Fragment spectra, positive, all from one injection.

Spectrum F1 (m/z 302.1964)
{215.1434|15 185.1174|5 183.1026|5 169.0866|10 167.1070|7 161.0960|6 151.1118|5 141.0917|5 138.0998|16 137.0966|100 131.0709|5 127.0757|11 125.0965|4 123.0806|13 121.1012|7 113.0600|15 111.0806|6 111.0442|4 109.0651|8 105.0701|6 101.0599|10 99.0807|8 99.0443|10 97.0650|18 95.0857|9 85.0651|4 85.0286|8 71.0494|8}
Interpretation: Likely formula C15H24O5 ([M+NH4]+, ion C15H28NO5+). RT = 244 s.
Peaks: 71.0494 C4H7O+; 85.0286 C4H5O2+; 85.0651 C5H9O+; 95.0857 C7H11+; 97.0650 C6H9O+; 99.0443 C5H7O2+; 99.0807 C6H11O+; 101.0599 C5H9O2+; 105.0701 C8H9+ (C7H19NO5 lost); 109.0651 C7H9O+ (C8H19NO4 lost); 111.0442 C6H7O2+ (C9H21NO3 lost); 111.0806 C7H11O+ (C8H17NO4 lost); 113.0600 C6H9O2+ (C9H19NO3 lost); 121.1012 C9H13+ (C6H15NO5 lost); 125.0965 C8H13O+ (C7H15NO4 lost); 127.0757 C7H11O2+ (C8H17NO3 lost); 131.0709 C6H11O3+ (C9H17NO2 lost); 137.0966 C9H13O+ (C6H15NO4 lost); 141.0917 C8H13O2+ (C7H15NO3 lost); 151.1118 C10H15O+ (C5H13NO4 lost); 161.0960 C11H13O+ (C4H15NO4 lost); 167.1070 C10H15O2+ (C5H13NO3 lost); 169.0866 C9H13O3+ (C6H15NO2 lost); 183.1026 C10H15O3+ (C5H13NO2 lost); 185.1174 C10H17O3+ (C5H11NO2 lost)

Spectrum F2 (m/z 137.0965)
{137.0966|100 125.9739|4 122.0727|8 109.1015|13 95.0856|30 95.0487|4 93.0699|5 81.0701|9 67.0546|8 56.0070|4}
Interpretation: The ion is C9H13O+. RT = 247 s.
Peaks: 67.0546 C5H7+ (C4H6O lost); 81.0701 C6H9+ (C3H4O lost); 93.0699 C7H9+ (C2H4O lost); 95.0487 C6H7O+ (C3H6 lost); 95.0856 C7H11+ (C2H2O lost); 109.1015 C8H13+ (CO lost); 122.0727 C8H10O+•; 137.0966 C9H13O+ (precursor)
Candidates for C9H12O [M+H]+, with the chance of each: 4-Ethyl-2-methylphenol, CCc1ccc(O)c(C)c1, p=5%; 2-Ethyl-6-methylphenol, CCc1cccc(C)c1O, p=4%; Cc1ccc(C(C)O)cc1, p=4%; 2-Ethyl-4-methylphenol, CCc1cc(C)ccc1O, p=3%; not listed, p=84%

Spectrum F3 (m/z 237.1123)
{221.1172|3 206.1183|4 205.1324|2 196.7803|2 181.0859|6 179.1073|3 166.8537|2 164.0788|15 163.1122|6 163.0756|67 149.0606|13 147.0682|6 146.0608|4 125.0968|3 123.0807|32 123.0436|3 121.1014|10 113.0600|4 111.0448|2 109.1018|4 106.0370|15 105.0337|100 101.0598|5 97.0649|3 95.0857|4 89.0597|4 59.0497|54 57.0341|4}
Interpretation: Likely formula C13H16O4 ([M+H]+, ion C13H17O4+). Likely class: Benzene and substituted derivatives. RT = 247 s.
Peaks: 59.0497 C3H7O+ (C10H10O3 lost); 101.0598 C5H9O2+ (C8H8O2 lost); 105.0337 C7H5O+ (C6H12O3 lost); 109.1018 C8H13+ (C5H4O4 lost); 113.0600 C6H9O2+ (C7H8O2 lost); 121.1014 C9H13+ (C4H4O4 lost); 149.0606 C9H9O2+ (C4H8O2 lost); 163.0756 C10H11O2+ (C3H6O2 lost); 163.1122 C11H15O+ (C2H2O3 lost); 181.0859 C10H13O3+ (C3H4O lost)

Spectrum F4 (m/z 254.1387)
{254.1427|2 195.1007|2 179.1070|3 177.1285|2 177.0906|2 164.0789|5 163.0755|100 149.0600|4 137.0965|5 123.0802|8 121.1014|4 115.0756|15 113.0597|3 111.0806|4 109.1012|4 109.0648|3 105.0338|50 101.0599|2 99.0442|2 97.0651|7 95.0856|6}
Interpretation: Likely formula C13H16O4 ([M+NH4]+, ion C13H20NO4+). Likely class: Benzene and substituted derivatives. RT = 247 s.
Peaks: 95.0856 C7H11+ (C6H9NO4 lost); 97.0651 C6H9O+ (C7H11NO3 lost); 105.0338 C7H5O+ (C6H15NO3 lost); 115.0756 C6H11O2+ (C7H9NO2 lost); 137.0965 C9H13O+ (C4H7NO3 lost); 163.0755 C10H11O2+ (C3H9NO2 lost)

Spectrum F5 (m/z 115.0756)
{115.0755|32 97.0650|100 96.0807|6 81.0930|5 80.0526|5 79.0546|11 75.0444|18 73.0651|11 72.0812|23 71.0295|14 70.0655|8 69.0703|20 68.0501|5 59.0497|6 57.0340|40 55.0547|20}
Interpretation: The ion is C6H11O2+. RT = 247 s.
Peaks: 55.0547 C4H7+ (C2H4O2 lost); 57.0340 C3H5O+ (C3H6O lost); 59.0497 C3H7O+ (C3H4O lost); 69.0703 C5H9+ (CH2O2 lost); 73.0651 C4H9O+ (C2H2O lost); 75.0444 C3H7O2+ (C3H4 lost); 79.0546 C6H7+ (2 H2O lost); 97.0650 C6H9O+ (H2O lost); 115.0755 C6H11O2+ (precursor)

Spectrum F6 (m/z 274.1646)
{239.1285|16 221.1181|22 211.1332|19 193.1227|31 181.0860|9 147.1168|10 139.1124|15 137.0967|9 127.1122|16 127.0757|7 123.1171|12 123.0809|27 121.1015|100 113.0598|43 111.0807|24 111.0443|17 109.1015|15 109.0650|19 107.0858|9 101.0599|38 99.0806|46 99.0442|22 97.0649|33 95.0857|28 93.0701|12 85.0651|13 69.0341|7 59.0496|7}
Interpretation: Likely formula C13H20O5 ([M+NH4]+, ion C13H24NO5+). RT = 248 s.
Peaks: 59.0496 C3H7O+; 69.0341 C4H5O+; 85.0651 C5H9O+ (C8H15NO4 lost); 93.0701 C7H9+ (C6H15NO5 lost); 95.0857 C7H11+ (C6H13NO5 lost); 97.0649 C6H9O+ (C7H15NO4 lost); 99.0442 C5H7O2+ (C8H17NO3 lost); 99.0806 C6H11O+ (C7H13NO4 lost); 101.0599 C5H9O2+ (C8H15NO3 lost); 107.0858 C8H11+ (C5H13NO5 lost); 109.0650 C7H9O+ (C6H15NO4 lost); 109.1015 C8H13+ (C5H11NO5 lost); 111.0443 C6H7O2+ (C7H17NO3 lost); 111.0807 C7H11O+ (C6H13NO4 lost); 113.0598 C6H9O2+ (C7H15NO3 lost); 121.1015 C9H13+ (C4H11NO5 lost); 123.1171 C9H15+ (C4H9NO5 lost); 127.0757 C7H11O2+ (C6H13NO3 lost); 127.1122 C8H15O+ (C5H9NO4 lost); 137.0967 C9H13O+ (C4H11NO4 lost); 139.1124 C9H15O+ (C4H9NO4 lost); 147.1168 C11H15+ (C2H9NO5 lost); 181.0860 C10H13O3+ (C3H11NO2 lost); 193.1227 C12H17O2+ (CH7NO3 lost); 211.1332 C12H19O3+ (CH5NO2 lost); 221.1181 C13H17O3+ (2 H2O + NH3 lost); 239.1285 C13H19O4+ (H2O + NH3 lost)

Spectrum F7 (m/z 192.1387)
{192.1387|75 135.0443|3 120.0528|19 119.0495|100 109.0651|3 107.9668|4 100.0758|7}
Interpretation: The ion is C12H18NO+. Likely class: Benzene and substituted derivatives. RT = 248 s.
Peaks: 100.0758 C5H10NO+ (C7H8 lost); 119.0495 C8H7O+ (C4H11N lost); 192.1387 C12H18NO+ (precursor)

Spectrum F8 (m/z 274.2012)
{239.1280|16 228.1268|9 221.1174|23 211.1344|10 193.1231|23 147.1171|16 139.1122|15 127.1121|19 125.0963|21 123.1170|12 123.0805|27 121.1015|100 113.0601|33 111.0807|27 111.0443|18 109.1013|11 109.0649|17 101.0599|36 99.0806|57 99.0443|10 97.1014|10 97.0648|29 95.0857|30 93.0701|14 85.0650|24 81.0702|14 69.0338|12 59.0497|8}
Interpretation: Likely formula C14H24O4 ([M+NH4]+, ion C14H28NO4+). RT = 249 s.
Peaks: 59.0497 C3H7O+; 69.0338 C4H5O+; 81.0702 C6H9+ (C8H19NO4 lost); 85.0650 C5H9O+ (C9H19NO3 lost); 93.0701 C7H9+ (C7H19NO4 lost); 95.0857 C7H11+ (C7H17NO4 lost); 97.0648 C6H9O+ (C8H19NO3 lost); 97.1014 C7H13+ (C7H15NO4 lost); 99.0443 C5H7O2+ (C9H21NO2 lost); 99.0806 C6H11O+ (C8H17NO3 lost); 101.0599 C5H9O2+ (C9H19NO2 lost); 109.0649 C7H9O+ (C7H19NO3 lost); 109.1013 C8H13+ (C6H15NO4 lost); 111.0443 C6H7O2+ (C8H21NO2 lost); 111.0807 C7H11O+ (C7H17NO3 lost); 113.0601 C6H9O2+ (C8H19NO2 lost); 121.1015 C9H13+ (C5H15NO4 lost); 123.1170 C9H15+ (C5H13NO4 lost); 125.0963 C8H13O+ (C6H15NO3 lost); 127.1121 C8H15O+ (C6H13NO3 lost); 139.1122 C9H15O+ (C5H13NO3 lost); 147.1171 C11H15+ (C3H13NO4 lost); 193.1231 C12H17O2+ (C2H11NO2 lost)

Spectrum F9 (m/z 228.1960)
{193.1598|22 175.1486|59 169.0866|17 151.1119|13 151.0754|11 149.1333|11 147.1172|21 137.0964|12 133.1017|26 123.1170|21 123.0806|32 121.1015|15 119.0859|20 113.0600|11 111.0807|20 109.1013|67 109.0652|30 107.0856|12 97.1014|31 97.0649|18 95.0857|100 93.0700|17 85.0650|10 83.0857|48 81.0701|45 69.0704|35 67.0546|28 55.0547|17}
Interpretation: The ion is C13H26NO2+. Likely class: Fatty Acyls. RT = 254 s.
Peaks: 55.0547 C4H7+ (C9H19NO2 lost); 67.0546 C5H7+ (C8H19NO2 lost); 69.0704 C5H9+ (C8H17NO2 lost); 81.0701 C6H9+ (C7H17NO2 lost); 83.0857 C6H11+ (C7H15NO2 lost); 85.0650 C5H9O+ (C8H17NO lost); 93.0700 C7H9+ (C6H17NO2 lost); 95.0857 C7H11+ (C6H15NO2 lost); 97.0649 C6H9O+ (C7H17NO lost); 97.1014 C7H13+ (C6H13NO2 lost); 107.0856 C8H11+ (C5H15NO2 lost); 109.0652 C7H9O+ (C6H17NO lost); 109.1013 C8H13+ (C5H13NO2 lost); 111.0807 C7H11O+ (C6H15NO lost); 113.0600 C6H9O2+ (C7H17N lost); 119.0859 C9H11+ (C4H15NO2 lost); 121.1015 C9H13+ (C4H13NO2 lost); 123.1170 C9H15+ (C4H11NO2 lost); 133.1017 C10H13+ (C3H13NO2 lost); 147.1172 C11H15+ (C2H11NO2 lost); 149.1333 C11H17+ (C2H9NO2 lost); 151.1119 C10H15O+ (C3H11NO lost); 175.1486 C13H19+ (2 H2O + NH3 lost); 193.1598 C13H21O+ (H2O + NH3 lost)

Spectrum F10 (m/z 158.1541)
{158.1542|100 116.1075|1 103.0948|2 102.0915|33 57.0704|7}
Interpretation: Likely formula C9H19NO ([M+H]+, ion C9H20NO+). RT = 256 s.
Peaks: 57.0704 C4H9+ (C5H11NO lost); 102.0915 C5H12NO+ (C4H8 lost); 158.1542 C9H20NO+ (precursor)

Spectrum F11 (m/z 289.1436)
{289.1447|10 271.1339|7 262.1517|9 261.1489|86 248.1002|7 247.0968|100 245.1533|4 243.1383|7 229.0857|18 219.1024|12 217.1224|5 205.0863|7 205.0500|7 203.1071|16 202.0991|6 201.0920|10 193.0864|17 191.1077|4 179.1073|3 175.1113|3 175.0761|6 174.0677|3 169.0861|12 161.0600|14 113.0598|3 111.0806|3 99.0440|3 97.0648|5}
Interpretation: The ion is C17H21O4+. RT = 264 s.
Peaks: 97.0648 C6H9O+ (C11H12O3 lost); 161.0600 C10H9O2+ (C7H12O2 lost); 169.0861 C9H13O3+ (C8H8O lost); 175.0761 C11H11O2+ (C6H10O2 lost); 191.1077 C12H15O2+ (C5H6O2 lost); 193.0864 C11H13O3+ (C6H8O lost); 201.0920 C13H13O2+ (C4H8O2 lost); 203.1071 C13H15O2+ (C4H6O2 lost); 205.0500 C11H9O4+ (C6H12 lost); 205.0863 C12H13O3+ (C5H8O lost); 217.1224 C14H17O2+ (C3H4O2 lost); 219.1024 C13H15O3+ (C4H6O lost); 229.0857 C14H13O3+ (C3H8O lost); 243.1383 C16H19O2+ (CH2O2 lost); 247.0968 C14H15O4+ (C3H6 lost); 261.1489 C16H21O3+ (CO lost); 271.1339 C17H19O3+ (H2O lost); 289.1447 C17H21O4+ (precursor)

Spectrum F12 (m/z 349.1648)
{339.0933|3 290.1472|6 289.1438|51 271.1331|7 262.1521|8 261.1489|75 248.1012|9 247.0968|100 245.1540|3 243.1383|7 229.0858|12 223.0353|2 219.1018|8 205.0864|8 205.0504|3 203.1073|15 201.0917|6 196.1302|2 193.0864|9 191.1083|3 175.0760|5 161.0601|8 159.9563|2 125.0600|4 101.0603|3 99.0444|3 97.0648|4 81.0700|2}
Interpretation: Likely formula C19H24O6 ([M+H]+, ion C19H25O6+). RT = 264 s.
Peaks: 97.0648 C6H9O+; 125.0600 C7H9O2+; 161.0601 C10H9O2+ (C9H16O4 lost); 175.0760 C11H11O2+ (C8H14O4 lost); 193.0864 C11H13O3+ (C8H12O3 lost); 201.0917 C13H13O2+ (C6H12O4 lost); 203.1073 C13H15O2+ (C6H10O4 lost); 205.0864 C12H13O3+ (C7H12O3 lost); 219.1018 C13H15O3+ (C6H10O3 lost); 229.0858 C14H13O3+ (C5H12O3 lost); 243.1383 C16H19O2+ (C3H6O4 lost); 247.0968 C14H15O4+ (C5H10O2 lost); 261.1489 C16H21O3+ (C3H4O3 lost); 271.1331 C17H19O3+ (C2H6O3 lost); 289.1438 C17H21O4+ (C2H4O2 lost)

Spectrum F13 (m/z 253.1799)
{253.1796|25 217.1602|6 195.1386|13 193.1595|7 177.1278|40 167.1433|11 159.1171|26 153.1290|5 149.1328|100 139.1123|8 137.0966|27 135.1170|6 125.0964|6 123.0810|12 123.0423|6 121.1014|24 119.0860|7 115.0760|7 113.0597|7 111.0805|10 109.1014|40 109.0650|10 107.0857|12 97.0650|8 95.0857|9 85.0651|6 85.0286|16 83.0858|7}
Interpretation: Level 3: related to the [M+H-H2O]+ ion of 5-(6-Methyl-6-hydroxyheptyl)furan-2(5H)-one, CC(C)(O)CCCCCC1C=CC(=O)O1, with +C3H6O (+58.0419 Da). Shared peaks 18, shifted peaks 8. That gives C15H25O3+. The formula is firmer than the structure. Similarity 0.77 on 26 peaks. RT = 265 s.
Peaks: 83.0858 C6H11+ (C9H14O3 lost); 95.0857 C7H11+ (C8H14O3 lost); 97.0650 C6H9O+ (C9H16O2 lost); 107.0857 C8H11+ (C7H14O3 lost); 109.0650 C7H9O+ (C8H16O2 lost); 109.1014 C8H13+ (C7H12O3 lost); 111.0805 C7H11O+ (C8H14O2 lost); 113.0597 C6H9O2+ (C9H16O lost); 115.0760 C6H11O2+ (C9H14O lost); 119.0860 C9H11+ (C6H14O3 lost); 121.1014 C9H13+ (C6H12O3 lost); 125.0964 C8H13O+ (C7H12O2 lost); 135.1170 C10H15+ (C5H10O3 lost); 137.0966 C9H13O+ (C6H12O2 lost); 139.1123 C9H15O+ (C6H10O2 lost); 149.1328 C11H17+ (C4H8O3 lost); 159.1171 C12H15+ (C3H10O3 lost); 167.1433 C11H19O+ (C4H6O2 lost); 177.1278 C12H17O+ (C3H8O2 lost); 193.1595 C13H21O+ (C2H4O2 lost); 195.1386 C12H19O2+ (C3H6O lost); 253.1796 C15H25O3+ (precursor)

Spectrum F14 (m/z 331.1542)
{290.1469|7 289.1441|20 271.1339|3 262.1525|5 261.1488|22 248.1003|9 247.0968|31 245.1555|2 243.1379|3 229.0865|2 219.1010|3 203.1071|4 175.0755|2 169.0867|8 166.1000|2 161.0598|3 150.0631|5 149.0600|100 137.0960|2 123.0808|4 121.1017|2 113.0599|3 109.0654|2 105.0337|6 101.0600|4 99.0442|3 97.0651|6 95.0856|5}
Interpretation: The ion is C19H23O5+. RT = 265 s.
Peaks: 95.0856 C7H11+; 97.0651 C6H9O+; 101.0600 C5H9O2+; 105.0337 C7H5O+; 149.0600 C9H9O2+ (C10H14O3 lost); 169.0867 C9H13O3+ (C10H10O2 lost); 247.0968 C14H15O4+ (C5H8O lost); 261.1488 C16H21O3+ (C3H2O2 lost); 289.1441 C17H21O4+ (C2H2O lost)

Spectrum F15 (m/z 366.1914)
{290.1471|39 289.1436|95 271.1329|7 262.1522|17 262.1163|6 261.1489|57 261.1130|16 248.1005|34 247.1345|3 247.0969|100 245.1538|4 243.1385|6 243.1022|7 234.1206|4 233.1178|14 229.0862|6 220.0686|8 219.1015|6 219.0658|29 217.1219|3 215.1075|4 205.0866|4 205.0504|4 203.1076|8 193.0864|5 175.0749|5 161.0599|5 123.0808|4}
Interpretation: Likely formula C19H24O6 ([M+NH4]+, ion C19H28NO6+). RT = 265 s.
Peaks: 161.0599 C10H9O2+; 175.0749 C11H11O2+ (C8H17NO4 lost); 193.0864 C11H13O3+ (C8H15NO3 lost); 203.1076 C13H15O2+ (C6H13NO4 lost); 205.0866 C12H13O3+ (C7H15NO3 lost); 215.1075 C14H15O2+ (C5H13NO4 lost); 219.0658 C12H11O4+ (C7H17NO2 lost); 219.1015 C13H15O3+ (C6H13NO3 lost); 233.1178 C14H17O3+ (C5H11NO3 lost); 243.1385 C16H19O2+ (C3H9NO4 lost); 247.0969 C14H15O4+ (C5H13NO2 lost); 261.1130 C15H17O4+ (C4H11NO2 lost); 261.1489 C16H21O3+ (C3H7NO3 lost); 271.1329 C17H19O3+ (C2H9NO3 lost); 289.1436 C17H21O4+ (C2H7NO2 lost)

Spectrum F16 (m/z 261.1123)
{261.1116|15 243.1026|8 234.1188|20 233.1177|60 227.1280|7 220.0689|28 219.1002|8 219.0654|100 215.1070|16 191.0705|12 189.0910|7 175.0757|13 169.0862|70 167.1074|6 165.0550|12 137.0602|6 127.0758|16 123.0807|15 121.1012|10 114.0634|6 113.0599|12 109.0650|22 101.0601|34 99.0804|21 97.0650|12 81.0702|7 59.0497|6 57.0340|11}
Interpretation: The ion is C15H17O4+. RT = 268 s.
Peaks: 57.0340 C3H5O+; 59.0497 C3H7O+; 81.0702 C6H9+ (C9H8O4 lost); 97.0650 C6H9O+ (C9H8O3 lost); 99.0804 C6H11O+ (C9H6O3 lost); 101.0601 C5H9O2+ (C10H8O2 lost); 109.0650 C7H9O+ (C8H8O3 lost); 113.0599 C6H9O2+ (C9H8O2 lost); 121.1012 C9H13+ (C6H4O4 lost); 127.0758 C7H11O2+ (C8H6O2 lost); 137.0602 C8H9O2+ (C7H8O2 lost); 165.0550 C9H9O3+ (C6H8O lost); 169.0862 C9H13O3+ (C6H4O lost); 175.0757 C11H11O2+ (C4H6O2 lost); 189.0910 C12H13O2+ (C3H4O2 lost); 191.0705 C11H11O3+ (C4H6O lost); 215.1070 C14H15O2+ (CH2O2 lost); 219.0654 C12H11O4+ (C3H6 lost); 233.1177 C14H17O3+ (CO lost); 243.1026 C15H15O3+ (H2O lost); 261.1116 C15H17O4+ (precursor)

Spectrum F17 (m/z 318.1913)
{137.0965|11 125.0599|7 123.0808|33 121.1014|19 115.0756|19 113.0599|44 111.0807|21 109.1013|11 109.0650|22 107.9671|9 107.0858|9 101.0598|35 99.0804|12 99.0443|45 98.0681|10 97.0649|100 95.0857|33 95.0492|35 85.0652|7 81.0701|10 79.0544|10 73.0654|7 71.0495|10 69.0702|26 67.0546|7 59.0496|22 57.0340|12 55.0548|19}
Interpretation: Likely formula C15H24O6 ([M+NH4]+, ion C15H28NO6+). RT = 269 s.
Peaks: 55.0548 C4H7+; 57.0340 C3H5O+; 59.0496 C3H7O+; 67.0546 C5H7+; 69.0702 C5H9+; 71.0495 C4H7O+; 73.0654 C4H9O+; 79.0544 C6H7+; 81.0701 C6H9+; 85.0652 C5H9O+; 95.0492 C6H7O+; 95.0857 C7H11+; 97.0649 C6H9O+; 99.0443 C5H7O2+; 99.0804 C6H11O+; 101.0598 C5H9O2+; 107.0858 C8H11+; 109.0650 C7H9O+; 109.1013 C8H13+; 111.0807 C7H11O+; 113.0599 C6H9O2+; 115.0756 C6H11O2+; 121.1014 C9H13+ (C6H15NO6 lost); 125.0599 C7H9O2+ (C8H19NO4 lost); 137.0965 C9H13O+ (C6H15NO5 lost)

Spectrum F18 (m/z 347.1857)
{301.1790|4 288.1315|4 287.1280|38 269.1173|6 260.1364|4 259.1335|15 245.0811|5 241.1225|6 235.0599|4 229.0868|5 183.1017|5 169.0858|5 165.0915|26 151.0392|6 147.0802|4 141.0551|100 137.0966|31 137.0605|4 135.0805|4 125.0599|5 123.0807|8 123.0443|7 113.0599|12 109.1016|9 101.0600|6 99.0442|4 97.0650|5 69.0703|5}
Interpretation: The ion is C20H27O5+. RT = 271 s.
Peaks: 69.0703 C5H9+; 97.0650 C6H9O+; 101.0600 C5H9O2+; 109.1016 C8H13+; 113.0599 C6H9O2+; 123.0443 C7H7O2+; 125.0599 C7H9O2+; 137.0966 C9H13O+; 141.0551 C7H9O3+; 151.0392 C8H7O3+ (C12H20O2 lost); 165.0915 C10H13O2+ (C10H14O3 lost); 169.0858 C9H13O3+ (C11H14O2 lost); 183.1017 C10H15O3+ (C10H12O2 lost); 229.0868 C14H13O3+ (C6H14O2 lost); 235.0599 C12H11O5+ (C8H16 lost); 241.1225 C16H17O2+ (C4H10O3 lost); 245.0811 C14H13O4+ (C6H14O lost); 259.1335 C16H19O3+ (C4H8O2 lost); 269.1173 C17H17O3+ (C3H10O2 lost); 287.1280 C17H19O4+ (C3H8O lost)

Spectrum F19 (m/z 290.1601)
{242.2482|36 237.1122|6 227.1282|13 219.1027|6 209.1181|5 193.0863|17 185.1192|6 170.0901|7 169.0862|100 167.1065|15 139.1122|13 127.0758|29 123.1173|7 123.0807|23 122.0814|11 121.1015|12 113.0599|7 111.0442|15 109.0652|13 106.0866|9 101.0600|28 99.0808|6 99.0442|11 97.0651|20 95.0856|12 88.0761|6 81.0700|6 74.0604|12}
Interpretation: Likely formula C13H20O6 ([M+NH4]+, ion C13H24NO6+). RT = 273 s.
Peaks: 81.0700 C6H9+; 95.0856 C7H11+ (C6H13NO6 lost); 97.0651 C6H9O+ (C7H15NO5 lost); 99.0442 C5H7O2+ (C8H17NO4 lost); 99.0808 C6H11O+ (C7H13NO5 lost); 101.0600 C5H9O2+ (C8H15NO4 lost); 109.0652 C7H9O+ (C6H15NO5 lost); 111.0442 C6H7O2+ (C7H17NO4 lost); 113.0599 C6H9O2+ (C7H15NO4 lost); 121.1015 C9H13+ (C4H11NO6 lost); 123.1173 C9H15+ (C4H9NO6 lost); 127.0758 C7H11O2+ (C6H13NO4 lost); 139.1122 C9H15O+ (C4H9NO5 lost); 167.1065 C10H15O2+ (C3H9NO4 lost); 169.0862 C9H13O3+ (C4H11NO3 lost); 193.0863 C11H13O3+ (C2H11NO3 lost); 209.1181 C12H17O3+ (CH7NO3 lost); 219.1027 C13H15O3+ (H9NO3 lost); 227.1282 C12H19O4+ (CH5NO2 lost); 237.1122 C13H17O4+ (2 H2O + NH3 lost)

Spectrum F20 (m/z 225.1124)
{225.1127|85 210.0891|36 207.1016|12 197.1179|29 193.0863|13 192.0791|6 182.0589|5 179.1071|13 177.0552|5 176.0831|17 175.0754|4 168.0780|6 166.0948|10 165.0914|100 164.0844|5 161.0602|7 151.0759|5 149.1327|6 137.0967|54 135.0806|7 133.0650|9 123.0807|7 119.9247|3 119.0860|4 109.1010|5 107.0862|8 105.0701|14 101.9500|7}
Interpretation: Likely formula C12H16O4 ([M+H]+, ion C12H17O4+). RT = 273 s.
Peaks: 105.0701 C8H9+ (C4H8O4 lost); 107.0862 C8H11+ (C4H6O4 lost); 109.1010 C8H13+ (C4H4O4 lost); 133.0650 C9H9O+ (C3H8O3 lost); 135.0806 C9H11O+ (C3H6O3 lost); 137.0967 C9H13O+ (C3H4O3 lost); 151.0759 C9H11O2+ (C3H6O2 lost); 161.0602 C10H9O2+ (C2H8O2 lost); 165.0914 C10H13O2+ (C2H4O2 lost); 175.0754 C11H11O2+ (CH6O2 lost); 176.0831 C11H12O2+•; 177.0552 C10H9O3+ (C2H8O lost); 179.1071 C11H15O2+ (CH2O2 lost); 193.0863 C11H13O3+ (CH4O lost); 197.1179 C11H17O3+ (CO lost); 207.1016 C12H15O3+ (H2O lost); 210.0891 C11H14O4+•; 225.1127 C12H17O4+ (precursor)
Candidates for C12H16O4 [M+H]+, with the chance of each: COC1=C(C)C(=O)C(OC)=C(C(C)C)C1=O, p=18%; COC1=C(OC)C(=O)C(C(C)C)=C(C)C1=O, p=5%; not listed, p=77%

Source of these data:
Sample origin: Homo sapiens
Instrument: Q Exactive
Preparation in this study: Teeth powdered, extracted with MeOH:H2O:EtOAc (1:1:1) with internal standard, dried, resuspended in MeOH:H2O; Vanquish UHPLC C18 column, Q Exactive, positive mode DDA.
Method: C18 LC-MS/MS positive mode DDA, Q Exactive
Treatment: peroxymonosulfate bleaching
Material: tooth crown (enamel and dentin)
Project: phase 3 300 human teeth samples
Accession: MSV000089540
